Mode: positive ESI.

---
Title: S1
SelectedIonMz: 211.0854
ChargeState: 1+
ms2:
  211.0855: 100  # C13H11N2O+ precursor
  168.0672: 90
  196.0622: 56
  183.0903: 47  # C12H11N2+ loss of CO
  169.0742: 8  # C11H9N2+ loss of C2H2O
  197.0659: 7
  182.0835: 7
  181.0740: 4  # C12H9N2+ loss of CH2O
  184.0945: 4
  166.0633: 3
  140.0542: 3
  179.0623: 3
  138.1271: 3
  93.0444: 2
  117.0541: 2
  67.0525: 2
  166.0805: 2
  154.0639: 2
Annotation: Level 2: Pyocyanin | C13H10N2O | [M+H]+ | Cn1c2cccc(=O)c-2nc2ccccc21. Compound class: Diazanaphthalenes. Observed at 117 s.

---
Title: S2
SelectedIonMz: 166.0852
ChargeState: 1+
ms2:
  120.0803: 100  # C8H10N+ phenylalanine immonium
  103.0537: 62  # C8H7+ loss of CH5NO2
  77.0375: 15  # C6H5+ phenyl
  121.0844: 10
  91.0523: 8  # C7H7+ benzyl/tropylium
  104.0591: 5
  93.0681: 3
  79.0521: 3
  109.9897: 3
  122.0859: 3
  105.0607: 2
  120.0454: 2
  78.0391: 2
  124.9558: 2
Annotation: C9H11NO2, seen as [M+H]+; assigned to Phenylalanine, NC(Cc1ccccc1)C(=O)O. Class: Carboxylic acids and derivatives. Observed at 34 s.
Candidates for C9H11NO2 [M+H]+, with the chance of each: Phenylalanine, NC(Cc1ccccc1)C(=O)O 0.92; something else 0.08

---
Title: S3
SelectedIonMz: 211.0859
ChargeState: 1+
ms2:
  211.0860: 100  # C13H11N2O+ precursor
  168.0670: 59
  183.0919: 39  # C12H11N2+ loss of CO
  196.0628: 33
  197.0679: 13
  169.0712: 6
  140.9615: 4
  192.0707: 4
  194.0813: 4
  80.0968: 3
  130.9630: 3
  182.0793: 3
  111.9551: 3
  111.9687: 3
  135.0289: 3
  91.0508: 2
  109.9272: 2
  157.0863: 2
Annotation: Level 2: Pyocyanin | C13H10N2O | [M+H]+ | Cn1c2cccc(=O)c-2nc2ccccc21. (Diazanaphthalenes). Observed at 114 s.

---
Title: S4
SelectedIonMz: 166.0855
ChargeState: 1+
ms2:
  120.0798: 100  # C8H10N+ phenylalanine immonium
  103.0536: 88  # C8H7+ loss of CH5NO2
  121.0829: 20
  104.0565: 9
  77.0373: 9
  93.0686: 8  # C7H9+ from *Cc1ccccc1
  91.0524: 8  # C7H7+ benzyl/tropylium
  107.0474: 4
  102.0448: 3
  86.9513: 3
  118.0647: 3
  82.9969: 2
  131.0483: 2
  79.0533: 2  # C6H7+ from *c1ccccc1
  110.0375: 2
  92.0584: 2
  105.0452: 2
  122.0338: 2
Annotation: Phenylalanine, C9H11NO2, [M+H]+, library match (level 2). SMILES NC(Cc1ccccc1)C(=O)O. (Carboxylic acids and derivatives). Observed at 36 s.

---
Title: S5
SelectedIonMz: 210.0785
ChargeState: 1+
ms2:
  210.0788: 100  # C7H16NO4S+ precursor
  123.0108: 43  # C3H7O3S+ loss of C4H9NO
  100.0751: 31  # C5H10NO+ loss of C2H6O3S
  168.0694: 24  # C5H14NO3S+ loss of C2H2O
  196.0615: 23  # C6H14NO4S+ loss of CH2
  183.0895: 18
  193.0729: 8
  128.1075: 8  # C7H14NO+ loss of H2O3S
  88.0721: 8
  125.0707: 7
  98.0953: 6  # C6H12N+ loss of CH4O4S
  84.0776: 5
  166.0533: 5  # C5H12NO3S+ loss of C2H4O
  115.0867: 4
  151.0884: 4
  130.0607: 4
  153.9777: 4
  70.0617: 4
Annotation: [M+H]+ of C7H15NO4S: 3[N-Morpholino]propane sulfonic acid, O=S(=O)(O)CCCN1CCOCC1, or an isomer much like it. Class: Oxazinanes. Observed at 32 s.
Candidates for C7H15NO4S [M+H]+, with the chance of each: 3[N-Morpholino]propane sulfonic acid, O=S(=O)(O)CCCN1CCOCC1 0.45; something else 0.55

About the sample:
Organism: Pseudomonas aeruginosa
Mass spectrometer: impact
Strain: PAO1
Medium: SCFM1 artificial sputum medium
Setting: static 24-well plate, 37 C
Porcine gastric mucin: none
Time: 72 h
Title: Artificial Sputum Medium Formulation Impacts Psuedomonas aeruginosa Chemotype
